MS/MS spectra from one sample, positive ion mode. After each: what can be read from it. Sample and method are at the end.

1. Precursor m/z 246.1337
[95.0861,6] C7H11+;
[123.0807,10] C8H11O+;
[124.0872,37];
[141.0911,8] C8H13O2+;
[165.0912,12] C10H13O2+;
[169.0860,100] C9H13O3+;
[170.0894,10];
[183.1017,40] C10H15O3+;
[184.1052,6];
[189.0910,9];
[193.0859,13] C11H13O3+;
[193.1223,7];
[195.1020,7];
[211.0966,20] C11H15O4+;
[211.1330,7];
[224.9272,14];
[229.1071,50] C11H17O5+;
[230.1105,7]
Annotation: Likely formula C11H16O5 ([M+NH4]+, ion C11H20NO5+). Observed at 2.6 min.

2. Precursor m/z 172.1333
[55.0550,3];
[59.0499,4];
[67.0549,52] C5H7+;
[68.0583,3];
[71.0498,4];
[81.0705,5] C6H9+;
[83.0861,5] C6H11+;
[93.0704,3];
[95.0860,7] C7H11+;
[107.9508,3];
[109.1015,100] C8H13+;
[110.1049,10];
[111.0808,4] C7H11O+;
[119.0858,8] C9H11+;
[130.9666,9];
[137.0962,7] C9H13O+;
[148.9771,11];
[155.1066,19] C9H15O2+
Annotation: Likely formula C9H14O2 ([M+NH4]+, ion C9H18NO2+). Observed at 2.6 min.

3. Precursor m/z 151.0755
[79.0550,5] C6H7+;
[81.0705,4] C6H9+;
[82.0144,5];
[86.9933,7];
[93.0704,4] C7H9+;
[95.0861,12] C7H11+;
[100.0249,21];
[105.0038,11];
[105.0703,16] C8H9+;
[110.0091,9];
[111.9687,6];
[123.0807,100] C8H11O+;
[124.0841,10];
[128.0195,47];
[129.0198,5];
[130.0171,6];
[146.0299,5];
[151.0754,11] C9H11O2+ precursor
Annotation: The ion is C9H11O2+. Observed at 2.3 min.

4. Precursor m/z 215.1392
[56.0503,12] C3H6N+;
[67.0550,7] C5H7+;
[69.0706,6] C5H9+;
[91.0548,3];
[95.0496,5] C6H7O+;
[95.0860,5] C7H11+;
[109.1015,24] C8H13+;
[119.0858,5] C9H11+;
[136.1122,4];
[137.0962,19] C9H13O+;
[141.0547,13] C7H9O3+;
[154.1227,100] C9H16NO+;
[155.1067,5] C9H15O2+;
[155.1260,11];
[172.1332,41] C9H18NO2+;
[173.1173,4];
[173.1367,4];
[197.1284,3]
Annotation: Likely formula C10H18N2O3 ([M+H]+, ion C10H19N2O3+). Observed at 2.6 min.
Candidates for C10H18N2O3 [M+H]+, with the chance of each: Dethiobiotin, CC1NC(=O)NC1CCCCCC(=O)O (0.34); 2-[1-[(carbamoylamino)methyl]cyclohexyl]acetic acid, NC(=O)NCC1(CC(=O)O)CCCCC1 (0.04); something else (0.62)

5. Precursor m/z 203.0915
[55.9352,5];
[79.0550,5] C6H7+;
[81.0706,8] C6H9+;
[93.0705,13] C7H9+;
[107.0861,5] C8H11+;
[109.0653,19] C7H9O+;
[111.0809,17] C7H11O+;
[121.0650,6] C8H9O+;
[128.9510,21];
[135.9455,5];
[139.0755,100] C8H11O2+;
[140.0790,11];
[146.9612,8];
[163.9404,21];
[167.0704,23] C9H11O3+;
[169.0860,14];
[176.9720,8];
[181.9508,6]
Annotation: Likely formula C9H14O5 ([M+H]+, ion C9H15O5+). Observed at 2.1 min.

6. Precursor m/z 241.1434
[71.0499,15] C4H7O+;
[95.0496,15] C6H7O+;
[95.0862,15] C7H11+;
[97.0654,14] C6H9O+;
[99.0445,100] C5H7O2+;
[107.0859,17] C8H11+;
[109.0651,16] C7H9O+;
[111.0808,15] C7H11O+;
[113.0600,13] C6H9O2+;
[123.0807,20] C8H11O+;
[125.0962,21] C8H13O+;
[137.0961,16] C9H13O+;
[159.9693,15];
[165.0912,13] C10H13O2+;
[205.1224,13] C13H17O2+;
[207.1015,14] C12H15O3+;
[207.1380,24];
[223.1331,20] C13H19O3+
Annotation: The ion is C13H21O4+. Observed at 2.6 min.

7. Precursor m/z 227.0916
[73.0291,40] C3H5O2+;
[95.0497,5] C6H7O+;
[105.9352,5];
[109.0651,6] C7H9O+;
[123.0443,12] C7H7O2+;
[123.0807,5] C8H11O+;
[128.9510,11];
[140.0469,51] C7H8O3+•;
[155.0703,92] C8H11O3+;
[156.0737,11];
[163.9403,27];
[181.0496,100] C9H9O4+;
[181.0860,5] C10H13O3+;
[181.9507,7];
[182.0529,10];
[186.9564,10];
[209.0809,28] C11H13O4+;
[227.0915,25] C11H15O5+ precursor
Annotation: Likely formula C11H14O5 ([M+H]+, ion C11H15O5+). Observed at 2.4 min.
Candidates for C11H14O5 [M+H]+, with the chance of each: COc1cc(C(=O)CCO)cc(OC)c1O (0.48); something else (0.52)

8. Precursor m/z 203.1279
[55.0551,8] C4H7+;
[79.0548,10] C6H7+;
[81.0705,22] C6H9+;
[83.0861,24] C6H11+;
[95.0861,27] C7H11+;
[105.0703,10] C8H9+;
[109.0652,23] C7H9O+;
[111.0808,9] C7H11O+;
[123.0807,100] C8H11O+;
[128.9510,20];
[133.0649,8] C9H9O+;
[141.0910,22] C8H13O2+;
[151.0754,100] C9H11O2+;
[163.9403,18];
[169.0860,32] C9H13O3+;
[176.9721,10];
[187.0967,11] C9H15O4+;
[203.1278,14] C10H19O4+ precursor
Annotation: The ion is C10H19O4+. Observed at 2.2 min.

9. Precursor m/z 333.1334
[137.0599,100] C8H9O2+;
[138.0632,10];
[167.0704,98] C9H11O3+;
[168.0737,11];
[173.1288,2];
[283.0963,3]
Annotation: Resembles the [M+H]+ spectrum of Epiafzelechin Trimethyl Ether (COc1ccc(C2Oc3cc(OC)cc(OC)c3CC2O)cc1, m/z 317.1384); the precursor differs by +O. That gives C18H20O6 ([M+H]+). The link is tentative. Observed at 2.2 min.

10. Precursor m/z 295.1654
[86.0972,4] C5H12N+;
[91.0549,2];
[119.0496,4] C8H7O+;
[121.0652,4];
[132.1024,3];
[136.0759,100] C8H10NO+;
[137.0747,2];
[137.0790,11];
[218.1159,3];
[232.9231,4];
[253.8806,3];
[295.1660,6] C15H23N2O4+ precursor
Annotation: [M+H]+ of C15H22N2O4: H-Tyr-Leu-OH, CC(C)CC(NC(=O)C(N)Cc1ccc(O)cc1)C(=O)O, or an isomer much like it. Likely class: Carboxylic acids and derivatives. Observed at 2.1 min.
Candidates for C15H22N2O4 [M+H]+, with the chance of each: H-Tyr-Leu-OH, CC(C)CC(NC(=O)C(N)Cc1ccc(O)cc1)C(=O)O (0.33); H-Tyr-Ile-OH, CCC(C)C(NC(=O)C(N)Cc1ccc(O)cc1)C(=O)O (0.09); something else (0.58)

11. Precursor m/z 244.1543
[71.0499,6] C4H7O+;
[93.0704,10] C7H9+;
[95.0497,61] C6H7O+;
[95.0861,10] C7H11+;
[99.0445,100] C5H7O2+;
[107.0859,6] C8H11+;
[109.0652,39] C7H9O+;
[111.0808,6] C7H11O+;
[123.0806,5] C8H11O+;
[133.1014,23] C10H13+;
[135.0806,53] C9H11O+;
[151.1118,29] C10H15O+;
[153.0911,58] C9H13O2+;
[169.1224,45] C10H17O2+;
[175.1119,26];
[193.1225,49];
[211.1329,65];
[229.1439,5]
Annotation: The ion is C12H22NO4+. Observed at 2.2 min.

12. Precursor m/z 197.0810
[55.0187,3];
[73.0291,28] C3H5O2+;
[95.0497,7] C6H7O+;
[97.0653,3];
[99.0446,4] C5H7O2+;
[125.0599,32] C7H9O2+;
[126.0632,3];
[126.9557,5];
[135.0805,3];
[137.0598,4] C8H9O2+;
[151.0390,100] C8H7O3+;
[151.0754,4];
[152.0423,9];
[163.0755,3];
[179.0703,36] C10H11O3+;
[180.0736,4];
[181.0860,10];
[197.0810,13] C10H13O4+ precursor
Annotation: Likely formula C10H12O4 ([M+H]+, ion C10H13O4+). Likely class: Organooxygen compounds. Observed at 2.2 min.
Candidates for C10H12O4 [M+H]+, with the chance of each: beta-Hydroxypropiovanillone, COc1cc(C(=O)CCO)ccc1O (0.12); something else (0.88)

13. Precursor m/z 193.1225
[59.0500,30] C3H7O+;
[89.0602,9];
[93.0704,15] C7H9+;
[107.0860,15] C8H11+;
[128.9511,9];
[133.0646,9] C9H9O+;
[133.1015,25] C10H13+;
[135.0441,27] C8H7O2+;
[135.0806,100] C9H11O+;
[136.0840,18];
[141.9704,12];
[142.9783,13];
[170.9140,29];
[170.9731,33];
[175.1118,13] C12H15O+;
[176.9717,22];
[188.9247,48];
[193.1226,11] C12H17O2+ precursor
Annotation: The ion is C12H17O2+. Observed at 2.2 min.
Candidates for C12H16O2 [M+H]+, with the chance of each: 4-Methyl-2-(1-phenylethyl)-1,3-dioxolane, CC1COC(C(C)c2ccccc2)O1 (0.18); something else (0.82)

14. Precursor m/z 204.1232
[79.0549,10] C6H7+;
[81.0705,23] C6H9+;
[95.0860,23] C7H11+;
[101.0238,3];
[105.0703,9] C8H9+;
[123.0807,100] C8H11O+;
[124.0840,10];
[141.0910,41] C8H13O2+;
[142.0944,4];
[151.0754,33] C9H11O2+;
[152.0788,4];
[169.0860,37] C9H13O3+;
[170.0892,4];
[187.0966,70] C9H15O4+;
[188.0999,8]
Annotation: The ion is C9H18NO4+. Observed at 2.4 min.

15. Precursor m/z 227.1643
[71.0499,10] C4H7O+;
[93.0704,10] C7H9+;
[95.0496,82] C6H7O+;
[95.0860,7] C7H11+;
[99.0445,100] C5H7O2+;
[109.0652,29] C7H9O+;
[123.0807,12] C8H11O+;
[128.9509,10];
[133.1013,11] C10H13+;
[135.0805,16];
[151.1118,21] C10H15O+;
[153.0910,35] C9H13O2+;
[163.9402,23];
[169.1223,33] C10H17O2+;
[181.9508,6];
[186.9563,7];
[209.1539,6] C13H21O2+;
[211.1331,12] C12H19O3+
Annotation: The ion is C13H23O3+. Observed at 2.3 min.

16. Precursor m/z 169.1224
[79.0549,26] C6H7+;
[81.0705,45] C6H9+;
[83.0862,19] C6H11+;
[93.0704,24] C7H9+;
[97.1016,16] C7H13+;
[99.0446,42] C5H7O2+;
[107.0860,41] C8H11+;
[109.0652,100] C7H9O+;
[111.0444,36] C6H7O2+;
[111.0809,31] C7H11O+;
[123.0807,53] C8H11O+;
[125.0964,42] C8H13O+;
[127.0756,20] C7H11O2+;
[128.0195,21];
[128.9713,29];
[135.0807,14] C9H11O+;
[146.9816,29];
[151.0754,16]
Annotation: Likely formula C10H16O2 ([M+H]+, ion C10H17O2+). Observed at 2.3 min.
Candidates for C10H16O2 [M+H]+, with the chance of each: diosphenol, CC1=C(O)C(=O)C(C(C)C)CC1 (0.07); 2,4-Hexadienyl butyrate, CC=CC=CCOC(=O)CCC (0.04); Jasmine lactone, CCC=CCC1CCCC(=O)O1 (0.03); prop-2-enyl hept-6-enoate, C=CCCCCC(=O)OCC=C (0.03); something else (0.83)

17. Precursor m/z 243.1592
[81.0705,14] C6H9+;
[83.0497,13] C5H7O+;
[97.0654,15] C6H9O+;
[99.0446,35] C5H7O2+;
[101.0602,44] C5H9O2+;
[107.0861,27] C8H11+;
[109.0653,16] C7H9O+;
[109.1017,20] C8H13+;
[111.0809,13] C7H11O+;
[119.0859,19] C9H11+;
[123.0808,19] C8H11O+;
[125.0964,35] C8H13O+;
[143.1068,28] C8H15O2+;
[147.1169,17] C11H15+;
[149.0962,100] C10H13O+;
[167.1068,20] C10H15O2+;
[207.1382,96] C13H19O2+;
[208.1412,20]
Annotation: The ion is C13H23O4+. Observed at 2.4 min.

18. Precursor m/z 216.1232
[93.0704,4];
[95.0497,11] C6H7O+;
[97.0653,3];
[99.0445,9] C5H7O2+;
[109.1016,3];
[111.0808,5] C7H11O+;
[128.9509,3];
[135.0806,9] C9H11O+;
[139.0755,7] C8H11O2+;
[153.0911,7] C9H13O2+;
[163.0754,14] C10H11O2+;
[172.1333,3];
[173.1174,3];
[176.9719,7];
[181.0860,100] C10H13O3+;
[182.0894,14];
[199.0966,20] C10H15O4+;
[200.1000,3]
Annotation: The ion is C10H18NO4+. Observed at 2.2 min.

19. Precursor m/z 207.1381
[71.0499,11] C4H7O+;
[84.9603,51];
[95.0497,11] C6H7O+;
[105.0704,14] C8H9+;
[107.0860,28] C8H11+;
[109.0652,13] C7H9O+;
[119.0859,16] C9H11+;
[123.0807,14] C8H11O+;
[125.9863,23];
[133.1013,12] C10H13+;
[143.9967,18];
[149.0598,10] C9H9O2+;
[149.0962,100] C10H13O+;
[150.0994,14];
[151.1118,10] C10H15O+;
[161.0962,10] C11H13O+;
[184.9694,15];
[207.1380,60] C13H19O2+ precursor
Annotation: The ion is C13H19O2+. Observed at 2.3 min.

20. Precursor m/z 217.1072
[57.0343,8] C3H5O+;
[69.0706,39] C5H9+;
[79.0548,11] C6H7+;
[97.0654,25] C6H9O+;
[123.0807,11] C8H11O+;
[125.0599,19] C7H9O2+;
[128.9510,17];
[143.0704,100] C7H11O3+;
[144.0736,9];
[155.1068,8] C9H15O2+;
[161.0810,19] C7H13O4+;
[172.1335,9];
[172.9523,12];
[173.1176,7] C9H17O3+;
[176.9721,46];
[183.1016,17];
[194.9827,9];
[217.1072,37] C10H17O5+ precursor
Annotation: The ion is C10H17O5+. Observed at 2.2 min.

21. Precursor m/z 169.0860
[79.0549,68] C6H7+;
[81.0705,72] C6H9+;
[83.0862,30] C6H11+;
[93.0704,66] C7H9+;
[95.0861,55] C7H11+;
[97.1017,50] C7H13+;
[107.0860,100] C8H11+;
[109.0652,93] C7H9O+;
[111.0444,53] C6H7O2+;
[111.0808,67] C7H11O+;
[123.0807,96] C8H11O+;
[124.1124,30];
[125.0964,87] C8H13O+;
[135.0806,51];
[146.9818,33];
[151.0754,30] C9H11O2+;
[153.0912,29];
[169.0860,34] C9H13O3+ precursor
Annotation: The ion is C9H13O3+. Observed at 2.5 min.

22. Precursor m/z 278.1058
[57.0707,19] C4H9+;
[76.0222,15] C2H6NS+;
[85.0653,31] C5H9O+;
[93.0704,27] C7H9+;
[99.0445,31] C5H7O2+;
[111.0808,15] C7H11O+;
[121.0652,15] C8H9O+;
[122.0273,100] C3H8NO2S+;
[132.0116,16] C4H6NO2S+;
[139.0754,69] C8H11O2+;
[149.0233,15] C8H5O3+;
[157.0860,56] C8H13O3+;
[189.0580,73] C8H13O3S+;
[213.9228,16];
[214.0898,13] C10H16NO2S+;
[219.0567,13];
[260.0951,33] C11H18NO4S+;
[278.1054,25] C11H20NO5S+ precursor
Annotation: Likely formula C11H19NO5S ([M+H]+, ion C11H20NO5S+). Likely class: Carboxylic acids and derivatives. Observed at 2.2 min.

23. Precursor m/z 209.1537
[71.0499,29] C4H7O+;
[93.0704,30] C7H9+;
[99.0445,73] C5H7O2+;
[99.0809,36] C6H11O+;
[107.0859,21] C8H11+;
[109.0652,31] C7H9O+;
[109.1016,37] C8H13+;
[111.0808,14] C7H11O+;
[121.1014,17] C9H13+;
[123.0807,48] C8H11O+;
[127.0756,14] C7H11O2+;
[133.1014,40] C10H13+;
[135.0806,29] C9H11O+;
[151.1119,54] C10H15O+;
[153.0911,100] C9H13O2+;
[173.1326,19] C13H17+;
[193.1225,17] C12H17O2+;
[209.1537,27] C13H21O2+ precursor
Annotation: The ion is C13H21O2+. Observed at 2.5 min.

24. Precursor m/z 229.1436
[71.0498,9] C4H7O+;
[86.0606,5];
[87.0447,5] C4H7O2+;
[93.0704,9] C7H9+;
[95.0496,56] C6H7O+;
[95.0861,6] C7H11+;
[99.0445,100] C5H7O2+;
[100.0479,6];
[109.0652,28] C7H9O+;
[133.1013,14] C10H13+;
[135.0805,47] C9H11O+;
[151.1118,14] C10H15O+;
[153.0911,23] C9H13O2+;
[169.1223,25] C10H17O2+;
[175.1118,12] C12H15O+;
[193.1224,8] C12H17O2+;
[211.1330,7] C12H19O3+;
[212.1645,8]
Annotation: Likely formula C12H20O4 ([M+H]+, ion C12H21O4+). Observed at 2.2 min.

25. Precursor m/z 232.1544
[93.0704,2];
[97.0654,3];
[99.0447,2];
[111.0808,63] C7H11O+;
[119.0858,4];
[123.0807,3];
[133.1015,3];
[137.0961,4];
[139.0754,100] C8H11O2+;
[151.0754,5] C9H11O2+;
[153.0910,2];
[157.0860,23] C8H13O3+;
[169.0859,6] C9H13O3+;
[179.1068,8] C11H15O2+;
[187.0968,5] C9H15O4+;
[197.1174,3];
[217.1073,6];
[232.1544,7] C11H22NO4+ precursor
Annotation: Likely formula C11H18O4 ([M+NH4]+, ion C11H22NO4+). Observed at 2.2 min.

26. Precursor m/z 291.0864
[95.0497,3] C6H7O+;
[119.0495,2] C8H7O+;
[123.0443,50] C7H7O2+;
[124.0477,4];
[139.0391,100] C7H7O3+;
[140.0424,10];
[147.0441,19] C9H7O2+;
[161.0598,4] C10H9O2+;
[165.0548,16] C9H9O3+;
[179.0705,2] C10H11O3+;
[207.0654,9] C11H11O4+;
[250.8805,3];
[268.8911,4];
[291.0862,2] C15H15O6+ precursor
Annotation: C15H14O6, seen as [M+H]+. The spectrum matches epicatechin, Oc1cc(O)c2c(c1)OC(c1ccc(O)c(O)c1)C(O)C2 (MSI level 2). Alternative with the same formula: 3`,4,4`,5,7-Pentahydroxyflavan (Oc1cc(O)c2c(c1)OC(c1ccc(O)c(O)c1)CC2O). Observed at 2.1 min.

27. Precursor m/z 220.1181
[93.0704,8] C7H9+;
[111.0808,11] C7H11O+;
[121.0651,3];
[139.0755,100] C8H11O2+;
[140.0788,10];
[157.0862,3];
[167.0704,80] C9H11O3+;
[168.0737,8];
[185.0811,10] C9H13O4+;
[185.1176,3];
[203.1279,3]
Annotation: Likely formula C9H14O5 ([M+NH4]+, ion C9H18NO5+). Observed at 2.0 min.
Candidates for C9H14O5 [M+NH4]+, with the chance of each: 4-oxononanedioic acid, O=C(O)CCCCC(=O)CCC(=O)O (0.11); 5-oxononanedioic acid, O=C(O)CCCC(=O)CCCC(=O)O (0.05); something else (0.84)

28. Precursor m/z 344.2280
[87.0446,3];
[89.0603,100] C4H9O2+ from *CCOCCO;
[90.0636,4];
[133.0860,64] C6H13O3+ from *CCOCCOCCO;
[134.0893,5];
[177.1122,12] C8H17O4+ from *CCOCCOCCOCCO;
[239.1489,2];
[283.1752,2];
[327.2013,26];
[328.2047,5]
Annotation: Best structure, with high confidence: heptaethylene glycol, OCCOCCOCCOCCOCCOCCOCCO (C14H30O8, [M+NH4]+). Likely class: Organooxygen compounds. Observed at 2.2 min.
Candidates for C14H30O8 [M+NH4]+, with the chance of each: heptaethylene glycol, OCCOCCOCCOCCOCCOCCOCCO (0.96); something else (0.04)

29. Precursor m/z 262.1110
[86.0066,13] C3H4NS+;
[86.9905,13] C3H3OS+;
[93.0705,10] C7H9+;
[95.0861,22] C7H11+;
[97.1016,8] C7H13+;
[123.0807,11] C8H11O+;
[132.0115,63] C4H6NO2S+;
[132.9955,34] C4H5O3S+;
[137.0420,14] C8H9S+;
[140.1070,17] C8H14NO+;
[141.0910,9] C8H13O2+;
[158.1176,10] C8H16NO2+;
[198.0949,26] C10H16NOS+;
[216.1054,12] C10H18NO2S+;
[227.1277,14];
[244.1003,13] C11H18NO3S+;
[245.0844,16] C11H17O4S+;
[262.1108,100] C11H20NO4S+ precursor
Annotation: Likely formula C11H19NO4S ([M+H]+, ion C11H20NO4S+). Observed at 2.4 min.
Candidates for C11H19NO4S [M+H]+, with the chance of each: O=C(O)CCCCCCC1NC(C(=O)O)CS1 (in silico) (0.18); something else (0.82)

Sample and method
Organism: Homo sapiens
Mass spectrometer: Q Exactive
Study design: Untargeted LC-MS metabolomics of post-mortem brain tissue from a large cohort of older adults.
Material: brain tissue
Title: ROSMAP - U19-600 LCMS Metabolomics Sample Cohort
